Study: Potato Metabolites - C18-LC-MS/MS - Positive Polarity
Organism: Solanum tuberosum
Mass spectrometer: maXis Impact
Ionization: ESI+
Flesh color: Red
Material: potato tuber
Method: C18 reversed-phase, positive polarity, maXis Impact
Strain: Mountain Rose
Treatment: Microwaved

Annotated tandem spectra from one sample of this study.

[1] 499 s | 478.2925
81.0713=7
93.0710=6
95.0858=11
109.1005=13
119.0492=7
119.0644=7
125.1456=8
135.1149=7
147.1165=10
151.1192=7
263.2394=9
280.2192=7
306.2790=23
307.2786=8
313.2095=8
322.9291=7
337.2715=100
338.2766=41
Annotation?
[M+H]+ of LPE 18:2, C23H44NO7P (rule-based lipid annotation).
Fragment ions: m/z 95.0858 C7H11+ | m/z 109.1005 C8H13+ | m/z 119.0492 C8H7O+ | m/z 147.1165 C11H15+ | m/z 306.2790 C20H36NO+ | m/z 337.2715 C21H37O3+

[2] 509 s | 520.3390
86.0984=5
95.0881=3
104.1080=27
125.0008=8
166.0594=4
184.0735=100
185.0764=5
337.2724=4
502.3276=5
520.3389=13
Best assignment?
Level 3: LPC 18:2 | C26H50NO7P | [M+H]+.
Fragment ions: m/z 104.1080 C5H14NO+ | m/z 125.0008 C2H6O4P+ | m/z 184.0735 C5H15NO4P+ | m/z 502.3276 C26H49NO6P+ | m/z 520.3389 C26H51NO7P+ (precursor)

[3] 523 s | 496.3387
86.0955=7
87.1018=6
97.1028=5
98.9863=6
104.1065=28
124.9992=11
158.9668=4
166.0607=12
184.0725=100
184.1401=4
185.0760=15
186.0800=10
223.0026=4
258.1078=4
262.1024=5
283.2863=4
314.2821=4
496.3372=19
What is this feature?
[M+H]+ of LPC 16:0, C24H50NO7P (rule-based lipid annotation).
Fragment ions: m/z 86.0955 C5H12N+ | m/z 104.1065 C5H14NO+ | m/z 124.9992 C2H6O4P+ | m/z 184.0725 C5H15NO4P+ | m/z 496.3372 C24H51NO7P+ (precursor)

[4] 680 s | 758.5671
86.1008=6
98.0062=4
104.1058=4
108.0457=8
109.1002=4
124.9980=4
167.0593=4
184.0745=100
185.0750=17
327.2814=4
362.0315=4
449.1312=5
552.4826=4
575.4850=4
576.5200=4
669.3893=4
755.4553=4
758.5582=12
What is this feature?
Fragments are those of a phosphatidylcholine. Mass fits PC 34:2, C42H80NO8P, as [M+H]+.
Fragment ions: m/z 109.1002 C8H13+

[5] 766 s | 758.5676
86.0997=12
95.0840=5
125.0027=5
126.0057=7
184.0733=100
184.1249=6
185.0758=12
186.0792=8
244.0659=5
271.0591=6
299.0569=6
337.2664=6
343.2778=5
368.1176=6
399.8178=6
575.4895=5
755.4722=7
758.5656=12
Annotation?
Lipid: PC 34:2 (C42H80NO8P, [M+H]+).
Fragment ions: m/z 184.0733 C5H15NO4P+ | m/z 758.5656 C42H81NO8P+ (precursor)
